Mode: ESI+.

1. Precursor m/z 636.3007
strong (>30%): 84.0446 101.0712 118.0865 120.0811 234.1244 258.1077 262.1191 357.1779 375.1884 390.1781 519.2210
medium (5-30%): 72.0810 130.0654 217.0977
Ion C28H42N7O10+, likely [M+H]+ of C28H41N7O10; structure open. Likely class: Carboxylic acids and derivatives. (p = 1.00). Retention time: 496 s. CE 30.
Peaks:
519.2210: C23H31N6O8+
390.1781: C18H24N5O5+
375.1884: C15H27N4O7+
357.1779: C15H25N4O6+
262.1191: C13H16N3O3+
258.1077: C8H14N6O4+•
234.1244: C12H16N3O2+
217.0977: C12H13N2O2+
130.0654: C9H8N+
120.0811: C8H10N+
118.0865: C5H12NO2+
101.0712: C4H9N2O+
84.0446: C4H6NO+
72.0810: C4H10N+
Possible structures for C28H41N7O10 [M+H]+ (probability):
CC(C)C(NC(=O)C(CCC(=O)O)NC(=O)C(CCC(N)=O)NC(=O)C(Cc1ccccc1)NC(=O)C(N)CC(N)=O)C(=O)O (in silico): 0.22
other: 0.78

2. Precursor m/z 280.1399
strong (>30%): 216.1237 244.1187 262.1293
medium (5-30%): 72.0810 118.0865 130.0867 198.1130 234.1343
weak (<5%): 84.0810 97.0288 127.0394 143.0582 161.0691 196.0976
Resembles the [M+H]+ spectrum of a known compound (CC(C)CC(NC(C=O)C(O)C(O)C(O)CO)C(=O)O, m/z 294.1547); the precursor differs by -CH2. Formula C11H21NO7, [M+H]+. Probably one CH2 fewer (demethylated form or lower homolog); the site is not known. Treat the relationship as a lead only. Retention time: 498 s. CE 30.
Peaks:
262.1293: C11H20NO6+ loss of H2O
244.1187: C11H18NO5+ loss of 2 H2O
234.1343: C10H20NO5+ loss of CH2O2
216.1237: C10H18NO4+ loss of CH2O2 + H2O
198.1130: C10H16NO3+ loss of CH6O4
196.0976: C10H14NO3+ loss of CH8O4
127.0394: C6H7O3+
118.0865: C5H12NO2+
97.0288: C5H5O2+
72.0810: C4H10N+

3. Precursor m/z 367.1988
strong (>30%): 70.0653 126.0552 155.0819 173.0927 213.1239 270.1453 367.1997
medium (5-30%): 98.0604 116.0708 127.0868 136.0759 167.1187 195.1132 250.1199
Ion C17H27N4O5+, likely [M+H]+ of C17H26N4O5; structure open. (p = 0.98). Retention time: 498 s. CE 30.
Peaks:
367.1997: C17H27N4O5+ (precursor)
270.1453: C12H20N3O4+ loss of C5H7NO
250.1199: C12H16N3O3+
213.1239: C10H17N2O3+
195.1132: C10H15N2O2+
173.0927: C7H13N2O3+
167.1187: C9H15N2O+
155.0819: C7H11N2O2+
136.0759: C8H10NO+
127.0868: C6H11N2O+
126.0552: C6H8NO2+
116.0708: C5H10NO2+
98.0604: C5H8NO+
70.0653: C4H8N+
Possible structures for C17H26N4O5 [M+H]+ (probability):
O=C(O)CNC(=O)C1CCCN1C(=O)C1CCCN1C(=O)C1CCCN1 (in silico): 0.09
O=C(O)C1CCCN1C(=O)CNC(=O)C1CCCN1C(=O)C1CCCN1 (in silico): 0.07
other: 0.84

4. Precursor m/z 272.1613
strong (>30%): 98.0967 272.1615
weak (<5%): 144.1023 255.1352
The ion is C12H22N3O4+. Likely class: Carboxylic acids and derivatives. (p = 0.98). Retention time: 499 s. CE 30.
Peaks:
272.1615: C12H22N3O4+ (precursor)
98.0967: C6H12N+

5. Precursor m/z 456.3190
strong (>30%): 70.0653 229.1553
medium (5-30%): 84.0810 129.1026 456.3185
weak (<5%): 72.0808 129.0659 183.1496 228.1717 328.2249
Ion C22H42N5O5+, likely [M+H]+ of C22H41N5O5; structure open. Likely class: Carboxylic acids and derivatives. (p = 0.99). Retention time: 500 s. CE 30.
Peaks:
456.3185: C22H42N5O5+ (precursor)
229.1553: C11H21N2O3+
228.1717: C11H22N3O2+
129.1026: C6H13N2O+
84.0810: C5H10N+
70.0653: C4H8N+
Possible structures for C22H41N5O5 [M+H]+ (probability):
CC(C)CC(NC(=O)C1CCCN1C(=O)C(NC(=O)C(N)CCCCN)C(C)C)C(=O)O (in silico): 0.07
CCC(C)C(NC(=O)C1CCCN1C(=O)C(NC(=O)C(N)CCCCN)C(C)C)C(=O)O (in silico): 0.05
other: 0.88

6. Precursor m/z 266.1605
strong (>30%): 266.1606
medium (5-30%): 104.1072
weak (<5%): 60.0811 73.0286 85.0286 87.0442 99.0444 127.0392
The ion is C11H24NO6+. Likely class: Organooxygen compounds. (p = 1.00). Retention time: 500 s. CE 30.
Peaks:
266.1606: C11H24NO6+ (precursor)
127.0392: C6H7O3+
104.1072: C5H14NO+
99.0444: C5H7O2+
87.0442: C4H7O2+
85.0286: C4H5O2+
73.0286: C3H5O2+
60.0811: C3H10N+

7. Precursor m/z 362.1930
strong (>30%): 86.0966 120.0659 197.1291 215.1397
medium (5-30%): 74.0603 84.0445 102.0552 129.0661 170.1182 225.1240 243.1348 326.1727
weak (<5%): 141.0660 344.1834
Ion C15H28N3O7+, likely [M+H]+ of C15H27N3O7; structure open. Likely class: Polypeptides. (p = 0.96). Retention time: 502 s. CE 30.
Peaks:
326.1727: C15H24N3O5+ loss of 2 H2O
243.1348: C11H19N2O4+
225.1240: C11H17N2O3+
215.1397: C10H19N2O3+
197.1291: C10H17N2O2+
170.1182: C9H16NO2+
129.0661: C5H9N2O2+
120.0659: C4H10NO3+
102.0552: C4H8NO2+
86.0966: C5H12N+
84.0445: C4H6NO+
74.0603: C3H8NO+
Possible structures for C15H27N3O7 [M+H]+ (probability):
Ile-Glu-Thr, CCC(C)C(N)C(=O)NC(CCC(=O)O)C(=O)NC(C(=O)O)C(C)O: 0.25
Leu-Glu-Thr, CC(C)CC(N)C(=O)NC(CCC(=O)O)C(=O)NC(C(=O)O)C(C)O: 0.05
other: 0.70

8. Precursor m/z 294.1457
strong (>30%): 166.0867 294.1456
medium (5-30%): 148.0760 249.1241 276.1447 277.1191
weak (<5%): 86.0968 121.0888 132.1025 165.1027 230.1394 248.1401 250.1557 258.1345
The ion is C14H20N3O4+. Likely class: Carboxylic acids and derivatives. (p = 0.99). Retention time: 503 s. CE 30.
Peaks:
294.1456: C14H20N3O4+ (precursor)
277.1191: C14H17N2O4+ loss of NH3
250.1557: C13H20N3O2+ loss of CO2
249.1241: C13H17N2O3+ loss of CH3NO
248.1401: C13H18N3O2+ loss of CH2O2
166.0867: C9H12NO2+
148.0760: C9H10NO+
132.1025: C6H14NO2+
86.0968: C5H12N+

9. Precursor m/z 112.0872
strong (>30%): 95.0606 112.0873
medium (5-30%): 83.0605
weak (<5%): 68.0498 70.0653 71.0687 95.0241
Histamine, NCCc1c[nH]cn1; C5H9N3, [M+H]+. No standard was run. Likely class: Organonitrogen compounds. (p = 0.97). Retention time: 504 s. CE 30.
Peaks:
112.0873: C5H10N3+ (precursor)
95.0606: C5H7N2+ loss of NH3
83.0605: C4H7N2+ loss of CH3N
Possible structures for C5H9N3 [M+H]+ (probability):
Histamine, NCCc1c[nH]cn1: 0.97
other: 0.03

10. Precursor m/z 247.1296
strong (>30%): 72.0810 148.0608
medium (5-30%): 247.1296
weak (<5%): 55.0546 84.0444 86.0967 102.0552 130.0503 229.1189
Putatively Val-Glu (C10H18N2O5, [M+H]+): CC(C)C(N)C(=O)NC(CCC(=O)O)C(=O)O. Compound class: Carboxylic acids and derivatives. Retention time: 505 s. CE 30.
Peaks:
247.1296: C10H19N2O5+ (precursor)
148.0608: C5H10NO4+ (piece *NC(CCC(=O)O)C(=O)O)
130.0503: C5H8NO3+
102.0552: C4H8NO2+
84.0444: C4H6NO+
72.0810: C4H10N+ valine immonium
55.0546: C4H7+

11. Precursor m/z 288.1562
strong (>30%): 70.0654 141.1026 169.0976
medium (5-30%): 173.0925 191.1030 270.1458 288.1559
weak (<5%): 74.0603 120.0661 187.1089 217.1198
Ion C12H22N3O5+, likely [M+H]+ of C12H21N3O5; structure open. Likely class: Carboxylic acids and derivatives. (p = 1.00). Retention time: 505 s. CE 30.
Peaks:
288.1559: C12H22N3O5+ (precursor)
270.1458: C12H20N3O4+ loss of H2O
191.1030: C7H15N2O4+ loss of C5H7NO
187.1089: C8H15N2O3+
173.0925: C7H13N2O3+
169.0976: C8H13N2O2+
141.1026: C7H13N2O+
70.0654: C4H8N+
Possible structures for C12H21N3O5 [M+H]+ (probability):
Pro-Ala-Thr, CC(NC(=O)C1CCCN1)C(=O)NC(C(=O)O)C(C)O: 0.50
other: 0.50

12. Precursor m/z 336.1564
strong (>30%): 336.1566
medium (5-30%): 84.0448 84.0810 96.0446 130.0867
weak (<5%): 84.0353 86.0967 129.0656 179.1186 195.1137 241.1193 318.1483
Ion formula probably C16H22N3O5+. (p = 0.73). Retention time: 507 s. CE 30.
Peaks:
336.1566: C16H22N3O5+ (precursor)
241.1193: C11H17N2O4+ loss of C5H5NO
195.1137: C10H15N2O2+
179.1186: C10H15N2O+
130.0867: C6H12NO2+
129.0656: C5H9N2O2+
96.0446: C5H6NO+
86.0967: C5H12N+
84.0810: C5H10N+
84.0448: C4H6NO+

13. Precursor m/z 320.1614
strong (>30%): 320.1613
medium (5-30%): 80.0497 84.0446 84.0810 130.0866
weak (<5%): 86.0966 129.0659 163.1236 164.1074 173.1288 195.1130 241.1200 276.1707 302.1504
Ion formula probably C16H22N3O4+. (p = 0.62). Retention time: 507 s. CE 30.
Peaks:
320.1613: C16H22N3O4+ (precursor)
302.1504: C16H20N3O3+ loss of H2O
276.1707: C15H22N3O2+ loss of CO2
195.1130: C10H15N2O2+
164.1074: C10H14NO+
163.1236: C10H15N2+
130.0866: C6H12NO2+
129.0659: C5H9N2O2+
86.0966: C5H12N+
84.0810: C5H10N+
84.0446: C4H6NO+
80.0497: C5H6N+

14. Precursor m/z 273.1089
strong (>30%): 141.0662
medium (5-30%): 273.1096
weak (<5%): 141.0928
The ion is C11H17N2O6+. (p = 0.95). Retention time: 508 s. CE 30.
Peaks:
273.1096: C11H17N2O6+ (precursor)
141.0662: C6H9N2O2+

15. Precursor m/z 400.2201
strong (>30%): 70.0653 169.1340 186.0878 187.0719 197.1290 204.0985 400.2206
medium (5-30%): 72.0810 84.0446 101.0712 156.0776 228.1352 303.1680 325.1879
Ion C17H30N5O6+, likely [M+H]+ of C17H29N5O6; structure open. Likely class: Polypeptides. (p = 1.00). Retention time: 508 s. CE 30.
Peaks:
400.2206: C17H30N5O6+ (precursor)
325.1879: C15H25N4O4+ loss of C2H5NO2
228.1352: C10H18N3O3+
204.0985: C7H14N3O4+
197.1290: C10H17N2O2+
187.0719: C7H11N2O4+
186.0878: C7H12N3O3+
169.1340: C9H17N2O+
156.0776: C6H10N3O2+
101.0712: C4H9N2O+
84.0446: C4H6NO+
72.0810: C4H10N+
70.0653: C4H8N+
Possible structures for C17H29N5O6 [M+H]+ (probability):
CC(C)C(NC(=O)C1CCCN1)C(=O)NC(CCC(N)=O)C(=O)NCC(=O)O (in silico): 0.21
other: 0.79

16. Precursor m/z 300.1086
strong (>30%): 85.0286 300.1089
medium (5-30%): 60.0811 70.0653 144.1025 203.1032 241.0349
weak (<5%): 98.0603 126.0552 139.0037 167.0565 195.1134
The ion is C13H18NO7+. (p = 1.00). Retention time: 509 s. CE 30.
Peaks:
300.1089: C13H18NO7+ (precursor)
241.0349: C10H9O7+ loss of C3H9N
144.1025: C7H14NO2+
85.0286: C4H5O2+
70.0653: C4H8N+
60.0811: C3H10N+

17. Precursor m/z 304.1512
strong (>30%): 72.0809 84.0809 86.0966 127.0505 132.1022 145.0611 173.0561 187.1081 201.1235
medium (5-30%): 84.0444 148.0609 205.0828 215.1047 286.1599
Ion C12H22N3O6+, likely [M+H]+ of C12H21N3O6; structure open. (p = 0.91). Retention time: 509 s. CE 30.
Peaks:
205.0828: C7H13N2O5+ loss of C5H9NO
201.1235: C9H17N2O3+
187.1081: C8H15N2O3+
173.0561: C6H9N2O4+
148.0609: C5H10NO4+
145.0611: C5H9N2O3+
132.1022: C6H14NO2+
127.0505: C5H7N2O2+
86.0966: C5H12N+
84.0809: C5H10N+
84.0444: C4H6NO+
72.0809: C4H10N+
Possible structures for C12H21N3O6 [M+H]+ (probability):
Gly-Asp-Ile, CCC(C)C(NC(=O)C(CC(=O)O)NC(=O)CN)C(=O)O: 0.08
Gly-Asp-Leu, CC(C)CC(NC(=O)C(CC(=O)O)NC(=O)CN)C(=O)O: 0.06
Asp-Gly-Leu, CC(C)CC(NC(=O)CNC(=O)C(N)CC(=O)O)C(=O)O: 0.03
other: 0.83

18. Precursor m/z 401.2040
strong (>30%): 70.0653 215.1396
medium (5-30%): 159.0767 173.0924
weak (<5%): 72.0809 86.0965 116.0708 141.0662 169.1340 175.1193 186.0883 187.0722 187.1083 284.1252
Ion C17H29N4O7+, likely [M+H]+ of C17H28N4O7; structure open. Likely class: Polypeptides. (p = 0.95). Retention time: 511 s. CE 30.
Peaks:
215.1396: C10H19N2O3+
173.0924: C7H13N2O3+
159.0767: C6H11N2O3+
70.0653: C4H8N+
Possible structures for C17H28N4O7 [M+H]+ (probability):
CC(C)C(NC(=O)C1CCCN1C(=O)C(CCC(=O)O)NC(=O)CN)C(=O)O (in silico): 0.13
other: 0.87

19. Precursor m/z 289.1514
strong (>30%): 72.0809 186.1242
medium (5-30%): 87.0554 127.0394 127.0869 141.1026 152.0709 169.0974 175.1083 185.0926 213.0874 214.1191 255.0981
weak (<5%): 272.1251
Ion C11H21N4O5+, likely [M+H]+ of C11H20N4O5; structure open. (p = 1.00). Retention time: 512 s. CE 30.
Peaks:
272.1251: C11H18N3O5+ loss of NH3
214.1191: C9H16N3O3+ loss of C2H5NO2
213.0874: C9H13N2O4+ loss of C2H8N2O
186.1242: C8H16N3O2+
185.0926: C8H13N2O3+
175.1083: C7H15N2O3+
169.0974: C8H13N2O2+
152.0709: C8H10NO2+
141.1026: C7H13N2O+
127.0869: C6H11N2O+
127.0394: C6H7O3+
87.0554: C3H7N2O+
72.0809: C4H10N+
Possible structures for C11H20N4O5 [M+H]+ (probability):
Asn-Val-Gly, CC(C)C(NC(=O)C(N)CC(N)=O)C(=O)NCC(=O)O: 0.18
other: 0.82

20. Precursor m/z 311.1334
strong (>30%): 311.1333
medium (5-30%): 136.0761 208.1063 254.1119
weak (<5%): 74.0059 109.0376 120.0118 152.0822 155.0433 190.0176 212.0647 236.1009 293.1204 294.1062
Ion C11H20N4NaO5+, likely [M+Na]+ of C11H20N4O5; structure open. (p = 0.98). Retention time: 513 s. CE 30.
Peaks:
311.1333: C11H20N4NaO5+ (precursor)
294.1062: C11H17N3NaO5+ loss of NH3
254.1119: C9H17N3NaO4+ loss of C2H3NO
236.1009: C9H15N3NaO3+ loss of C2H5NO2
212.0647: C6H11N3NaO4+ loss of C5H9NO
208.1063: C8H15N3NaO2+
155.0433: C4H8N2NaO3+
152.0822: C7H10N3O+
136.0761: C8H10NO+
109.0376: C3H6N2NaO+
Possible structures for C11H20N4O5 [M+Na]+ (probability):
Val-Asn-Gly, CC(C)C(N)C(=O)NC(CC(N)=O)C(=O)NCC(=O)O: 0.35
other: 0.65

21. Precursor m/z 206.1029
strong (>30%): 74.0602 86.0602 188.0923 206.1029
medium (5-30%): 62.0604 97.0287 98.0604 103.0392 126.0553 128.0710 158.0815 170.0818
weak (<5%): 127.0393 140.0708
The ion is C8H16NO5+. Likely class: Organooxygen compounds. (p = 0.99). Retention time: 513 s. CE 30.
Peaks:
206.1029: C8H16NO5+ (precursor)
188.0923: C8H14NO4+ loss of H2O
170.0818: C8H12NO3+ loss of 2 H2O
158.0815: C7H12NO3+ loss of CH4O2
140.0708: C7H10NO2+ loss of CH6O3
128.0710: C6H10NO2+ loss of C2H6O3
127.0393: C6H7O3+ loss of C2H9NO2
126.0553: C6H8NO2+ loss of C2H8O3
103.0392: C4H7O3+
98.0604: C5H8NO+
97.0287: C5H5O2+
86.0602: C4H8NO+
74.0602: C3H8NO+
62.0604: C2H8NO+

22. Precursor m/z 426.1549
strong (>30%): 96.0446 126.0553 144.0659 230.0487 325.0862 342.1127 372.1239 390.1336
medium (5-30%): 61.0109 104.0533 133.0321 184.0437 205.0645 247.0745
Ion C15H28N3O9S+, likely [M+H]+ of C15H27N3O9S; structure open. (p = 0.96). Retention time: 513 s. CE 30.
Peaks:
390.1336: C15H24N3O7S+ loss of 2 H2O
372.1239: C15H22N3O6S+ loss of 3 H2O
342.1127: C14H20N3O5S+ loss of CH8O4
325.0862: C14H17N2O5S+
247.0745: C9H15N2O4S+
230.0487: C9H12NO4S+
184.0437: C8H10NO2S+
144.0659: C6H10NO3+
133.0321: C5H9O2S+
126.0553: C6H8NO2+
104.0533: C4H10NS+
96.0446: C5H6NO+
61.0109: C2H5S+

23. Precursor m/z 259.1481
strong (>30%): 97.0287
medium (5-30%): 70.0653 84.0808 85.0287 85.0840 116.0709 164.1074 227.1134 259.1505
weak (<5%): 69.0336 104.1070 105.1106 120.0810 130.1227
Level 4: C12H23N2O2S+. Retention time: 514 s. CE 30.
Peaks:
259.1505: C12H23N2O2S+ (precursor)
164.1074: C10H14NO+ loss of C2H9NOS
116.0709: C5H10NO2+
97.0287: C5H5O2+
85.0287: C4H5O2+
84.0808: C5H10N+
70.0653: C4H8N+

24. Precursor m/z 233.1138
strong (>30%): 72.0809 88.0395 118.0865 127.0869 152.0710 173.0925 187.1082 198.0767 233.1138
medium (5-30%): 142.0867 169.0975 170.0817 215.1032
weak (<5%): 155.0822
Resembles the [M+H]+ spectrum of aspartylleucine (CC(C)CC(NC(=O)C(N)CC(=O)O)C(=O)O, m/z 247.1288); the precursor differs by -CH2. That gives C9H16N2O5 ([M+H]+). Reads as one CH2 fewer (demethylated form or lower homolog). Treat the relationship as a lead only. Retention time: 514 s. CE 30.
Peaks:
233.1138: C9H17N2O5+ (precursor)
215.1032: C9H15N2O4+ loss of H2O
198.0767: C9H12NO4+ loss of H2O + NH3
187.1082: C8H15N2O3+ loss of CH2O2
173.0925: C7H13N2O3+ loss of C2H4O2
170.0817: C8H12NO3+ loss of CH5NO2
169.0975: C8H13N2O2+ loss of CH2O2 + H2O
155.0822: C7H11N2O2+ loss of C2H6O3
152.0710: C8H10NO2+ loss of CH7NO3
142.0867: C7H12NO2+ loss of C2H5NO3
127.0869: C6H11N2O+
118.0865: C5H12NO2+
88.0395: C3H6NO2+
72.0809: C4H10N+

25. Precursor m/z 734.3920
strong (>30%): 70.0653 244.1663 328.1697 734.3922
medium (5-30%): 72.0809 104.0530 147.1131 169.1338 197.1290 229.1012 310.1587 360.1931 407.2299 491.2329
Ion C35H56N7O8S+, likely [M+H]+ of C35H55N7O8S; structure open. Likely class: Polypeptides. (p = 0.99). Retention time: 515 s. CE 30.
Peaks:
734.3922: C35H56N7O8S+ (precursor)
491.2329: C24H35N4O5S+
407.2299: C20H31N4O5+
310.1587: C15H24N3O2S+
244.1663: C11H22N3O3+
197.1290: C10H17N2O2+
169.1338: C9H17N2O+
147.1131: C6H15N2O2+
104.0530: C4H10NS+
72.0809: C4H10N+
70.0653: C4H8N+
Possible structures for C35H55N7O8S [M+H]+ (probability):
CSCCC(N)C(=O)N1CCCC1C(=O)NC(C(=O)NC(Cc1ccc(O)cc1)C(=O)N1CCCC1C(=O)NC(CCCCN)C(=O)O)C(C)C (in silico): 0.14
other: 0.86

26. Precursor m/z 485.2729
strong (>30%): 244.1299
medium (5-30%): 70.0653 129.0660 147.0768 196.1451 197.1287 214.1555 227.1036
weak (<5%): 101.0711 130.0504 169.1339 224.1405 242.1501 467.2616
Ion C21H37N6O7+, likely [M+H]+ of C21H36N6O7; structure open. Likely class: Polypeptides. (p = 1.00). Retention time: 515 s. CE 30.
Peaks:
467.2616: C21H35N6O6+ loss of H2O
244.1299: C10H18N3O4+
214.1555: C10H20N3O2+
197.1287: C10H17N2O2+
196.1451: C10H18N3O+
147.0768: C5H11N2O3+
129.0660: C5H9N2O2+
70.0653: C4H8N+
Possible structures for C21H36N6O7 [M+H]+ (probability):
CCC(C)C(NC(=O)C(N)CCC(N)=O)C(=O)N1CCCC1C(=O)NC(CCC(N)=O)C(=O)O (in silico): 0.06
CC(C)CC(NC(=O)C(N)CCC(N)=O)C(=O)N1CCCC1C(=O)NC(CCC(N)=O)C(=O)O (in silico): 0.05
other: 0.89

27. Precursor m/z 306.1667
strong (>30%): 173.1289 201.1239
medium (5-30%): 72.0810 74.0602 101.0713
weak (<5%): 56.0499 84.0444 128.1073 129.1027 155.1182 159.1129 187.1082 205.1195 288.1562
Ion C12H24N3O6+, likely [M+H]+ of C12H23N3O6; structure open. Likely class: Polypeptides. (p = 1.00). Retention time: 516 s. CE 30.
Peaks:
201.1239: C9H17N2O3+
173.1289: C8H17N2O2+
128.1073: C7H14NO+
101.0713: C4H9N2O+
74.0602: C3H8NO+
72.0810: C4H10N+
Possible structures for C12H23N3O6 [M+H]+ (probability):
Thr-Val-Ser, CC(C)C(NC(=O)C(N)C(C)O)C(=O)NC(CO)C(=O)O: 0.49
other: 0.51

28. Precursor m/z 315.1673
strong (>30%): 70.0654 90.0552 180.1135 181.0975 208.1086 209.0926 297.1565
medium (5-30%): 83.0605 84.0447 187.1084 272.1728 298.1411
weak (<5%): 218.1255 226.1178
Ion C13H23N4O5+, likely [M+H]+ of C13H22N4O5; structure open. (p = 0.99). Retention time: 517 s. CE 30.
Peaks:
298.1411: C13H20N3O5+ loss of NH3
297.1565: C13H21N4O4+ loss of H2O
209.0926: C10H13N2O3+
208.1086: C10H14N3O2+
187.1084: C8H15N2O3+
181.0975: C9H13N2O2+
180.1135: C9H14N3O+
90.0552: C3H8NO2+
84.0447: C4H6NO+
83.0605: C4H7N2+
70.0654: C4H8N+

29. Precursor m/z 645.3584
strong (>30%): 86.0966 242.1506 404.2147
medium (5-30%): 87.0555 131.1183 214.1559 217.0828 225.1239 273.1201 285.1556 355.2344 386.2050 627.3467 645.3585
Ion C27H49N8O10+, likely [M+H]+ of C27H48N8O10; structure open. (p = 1.00). Retention time: 519 s. CE 30.
Peaks:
645.3585: C27H49N8O10+ (precursor)
627.3467: C27H47N8O9+ loss of H2O
404.2147: C16H30N5O7+
386.2050: C16H28N5O6+
273.1201: C10H17N4O5+
242.1506: C11H20N3O3+
225.1239: C11H17N2O3+
214.1559: C10H20N3O2+
131.1183: C6H15N2O+
87.0555: C3H7N2O+
86.0966: C5H12N+

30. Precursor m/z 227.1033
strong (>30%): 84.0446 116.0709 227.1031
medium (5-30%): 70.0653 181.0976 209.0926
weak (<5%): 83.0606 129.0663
Level 2: PyroGlu-Pro | C10H14N2O4 | [M+H]+ | O=C1CCC(C(=O)N2CCCC2C(=O)O)N1. (Organic acids and derivatives > Carboxylic acids and derivatives). Retention time: 520 s. CE 30.
Peaks:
227.1031: C10H15N2O4+ (precursor)
209.0926: C10H13N2O3+ loss of H2O
181.0976: C9H13N2O2+ loss of CH2O2
116.0709: C5H10NO2+
84.0446: C4H6NO+ (piece *C1CCC(=O)N1)
70.0653: C4H8N+ pyrrolinium (proline/pyrrolidine immonium)

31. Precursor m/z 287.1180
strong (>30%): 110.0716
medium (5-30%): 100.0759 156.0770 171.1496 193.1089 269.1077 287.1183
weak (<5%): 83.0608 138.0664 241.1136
Ion C11H19N4O3S+, likely [M+H]+ of C11H18N4O3S; structure open. Likely class: Carboxylic acids and derivatives. (p = 0.94). Retention time: 520 s. CE 30.
Peaks:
287.1183: C11H19N4O3S+ (precursor)
269.1077: C11H17N4O2S+ loss of H2O
193.1089: C9H13N4O+ loss of C2H6O2S
171.1496: C9H19N2O+
156.0770: C6H10N3O2+
138.0664: C6H8N3O+
110.0716: C5H8N3+
100.0759: C5H10NO+
Possible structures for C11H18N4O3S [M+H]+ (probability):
Histidylmethionine, CSCCC(NC(=O)C(N)Cc1c[nH]cn1)C(=O)O: 0.30
methionylhistidine, CSCCC(N)C(=O)NC(Cc1cnc[nH]1)C(=O)O: 0.05
other: 0.65

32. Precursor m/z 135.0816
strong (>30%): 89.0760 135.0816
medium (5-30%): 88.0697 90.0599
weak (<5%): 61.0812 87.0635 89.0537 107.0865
No annotation. Retention time: 522 s. CE 30.

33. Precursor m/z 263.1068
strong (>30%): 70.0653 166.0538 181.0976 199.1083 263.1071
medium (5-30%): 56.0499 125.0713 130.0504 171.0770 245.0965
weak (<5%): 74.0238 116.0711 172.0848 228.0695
Ion C10H19N2O4S+, likely [M+H]+ of C10H18N2O4S; structure open. Likely class: Carboxylic acids and derivatives. (p = 0.91). Retention time: 524 s. CE 30.
Peaks:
263.1071: C10H19N2O4S+ (precursor)
245.0965: C10H17N2O3S+ loss of H2O
199.1083: C9H15N2O3+ loss of CH4OS
181.0976: C9H13N2O2+ loss of CH6O2S
171.0770: C7H11N2O3+ loss of C3H8OS
166.0538: C5H12NO3S+ loss of C5H7NO
130.0504: C5H8NO3+
125.0713: C6H9N2O+
116.0711: C5H10NO2+
70.0653: C4H8N+
56.0499: C3H6N+
Possible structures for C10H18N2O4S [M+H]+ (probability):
CS(=O)CCC(NC(=O)C1CCCN1)C(=O)O (in silico): 0.18
other: 0.82

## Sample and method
Organism or sample type: Homo sapiens
Mass spectrometer: Thermo Q Exactive Plus Orbitrap
This injection: method: HILIC, positive mode; time: time point 13; material: jejunum lumen supernatant; factor: Time point 13
Project: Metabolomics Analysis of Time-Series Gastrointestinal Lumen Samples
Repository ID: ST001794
